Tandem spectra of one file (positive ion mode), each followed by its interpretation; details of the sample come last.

{"Title": "S1", "SelectedIonMz": 824.6155, "Charge": "1+", "msms": [[184.0733, 100, "C5H15NO4P+"], [641.5396, 4], [765.5407, 6, "C44H78O8P+"], [824.6099, 30, "C47H87NO8P+ (precursor)"]]}
-> Ion C47H87NO8P+, likely [M+H]+ of C47H86NO8P; structure open. RT = 476 s Energy setting: 23.

{"Title": "S2", "SelectedIonMz": 740.5583, "Charge": "1+", "msms": [[184.0731, 6, "C5H15NO4P+"], [205.1950, 4], [271.2419, 7, "C20H31+"], [349.2737, 7, "C22H37O3+"], [363.2892, 100, "C23H39O3+"], [377.3049, 3], [378.2766, 31, "C19H41NO4P+"], [392.2914, 3], [599.5410, 3], [740.5489, 4]]}
-> Ion formula C42H79NO7P+; adduct and structure open. RT = 475 s Energy setting: 23.

{"Title": "S3", "SelectedIonMz": 800.6150, "Charge": "1+", "msms": [[184.0732, 100, "C5H15NO4P+"], [800.6160, 26, "C45H87NO8P+ (precursor)"]]}
-> Tentative composition C45H87NO8P+. RT = 480 s Energy setting: 23.

{"Title": "S4", "SelectedIonMz": 738.5403, "Charge": "1+", "msms": [[120.9661, 4], [164.0083, 27, "C2H8NNaO4P+"], [184.0733, 12], [361.2734, 10, "C23H37O3+"], [378.2760, 4], [575.5389, 9], [597.5192, 6], [614.5193, 5], [695.4971, 80, "C38H73NaO7P+"], [738.5389, 100, "C40H78NNaO7P+ (precursor)"]]}
-> Ion formula C40H78NNaO7P+; adduct and structure open. RT = 479 s Energy setting: 23.

{"Title": "S5", "SelectedIonMz": 784.6207, "Charge": "1+", "msms": [[184.0732, 100, "C5H15NO4P+"], [264.2685, 5, "C18H34N+"], [604.6018, 4, "C40H78NO2+"], [643.5663, 4], [725.5013, 4], [766.6561, 2], [784.6265, 18, "C45H87NO7P+ (precursor)"]]}
-> Ion C45H87NO7P+, likely [M+H]+ of C45H86NO7P; structure open. Class: Glycerophospholipids. RT = 493 s Energy setting: 23.

{"Title": "S6", "SelectedIonMz": 716.5581, "Charge": "1+", "msms": [[184.0733, 5, "C5H15NO4P+"], [325.2738, 14, "C20H37O3+"], [327.2892, 2], [339.2893, 100, "C21H39O3+"], [353.3052, 7, "C22H41O3+"], [378.2768, 26, "C19H41NO4P+"], [392.2923, 3], [575.5413, 2]]}
-> Ion formula C40H79NO7P+; adduct and structure open. RT = 477 s Energy setting: 23.

{"Title": "S7", "SelectedIonMz": 734.6056, "Charge": "1+", "msms": [[184.0732, 100, "C5H15NO4P+"], [185.0768, 2], [734.6071, 19, "C41H85NO7P+ (precursor)"]]}
-> Ion C41H85NO7P+, likely [M+H]+ of C41H84NO7P; structure open. RT = 486 s Energy setting: 23.

{"Title": "S8", "SelectedIonMz": 798.6805, "Charge": "1+", "msms": [[184.0733, 100], [207.9980, 5], [264.2684, 38, "C18H34N+"], [278.2836, 8, "C19H36N+"], [588.6084, 4, "C40H78NO+"], [600.6068, 16, "C41H78NO+"], [618.6172, 42, "C41H80NO2+"], [657.5796, 6], [739.5173, 3], [780.6695, 27, "C47H90NO7+"]]}
-> hexosylceramide; HexCer 18:1;O2/23:0; C47H91NO8; [M+H]+. RT = 504 s Energy setting: 23.

{"Title": "S9", "SelectedIonMz": 826.6317, "Charge": "1+", "msms": [[162.9557, 3], [184.0732, 100, "C5H15NO4P+"], [767.4916, 9], [826.6409, 24, "C47H89NO8P+ (precursor)"]]}
-> Ion formula C47H89NO8P+; adduct and structure open. Class: Glycerophospholipids. RT = 488 s Energy setting: 23.

{"Title": "S10", "SelectedIonMz": 814.6325, "Charge": "1+", "msms": [[184.0732, 100, "C5H15NO4P+"], [185.0770, 4], [755.5486, 2], [814.6290, 27, "C46H89NO8P+ (precursor)"]]}
-> PC 38:2, C46H88NO8P, [M+H]+; phosphatidylcholine by its class-specific fragments. RT = 485 s Energy setting: 23.

{"Title": "S11", "SelectedIonMz": 566.5504, "Charge": "1+", "msms": [[97.9716, 28], [161.8428, 21], [264.2686, 100, "C18H34N+"], [278.2835, 33, "C19H36N+"], [282.2797, 44, "C18H36NO+"], [300.3080, 38], [327.3383, 29], [328.3406, 33], [535.4720, 27], [548.5392, 84, "C36H70NO2+"]]}
-> ceramide; Cer 36:1;O2; C36H71NO3; [M+H]+. RT = 475 s Energy setting: 23.

{"Title": "S12", "SelectedIonMz": 748.6215, "Charge": "1+", "msms": [[184.0732, 100, "C5H15NO4P+"], [185.0769, 4], [748.6256, 17, "C42H87NO7P+ (precursor)"]]}
-> [M+H]+ of PC O-34:0, C42H86NO7P. RT = 504 s Energy setting: 23.

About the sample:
Species: Homo sapiens
MS platform: Thermo Orbitrap Exploris 240
Preparation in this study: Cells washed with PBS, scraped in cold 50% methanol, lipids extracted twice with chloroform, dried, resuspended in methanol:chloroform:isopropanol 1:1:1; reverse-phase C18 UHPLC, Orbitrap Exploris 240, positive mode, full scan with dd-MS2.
Strain: HFF-hTERT fibroblasts
Time: 72 hours post infection
Treatment: HCMV infection (TB40/E-GFP)
Material: cultured fibroblast cells
Dataset: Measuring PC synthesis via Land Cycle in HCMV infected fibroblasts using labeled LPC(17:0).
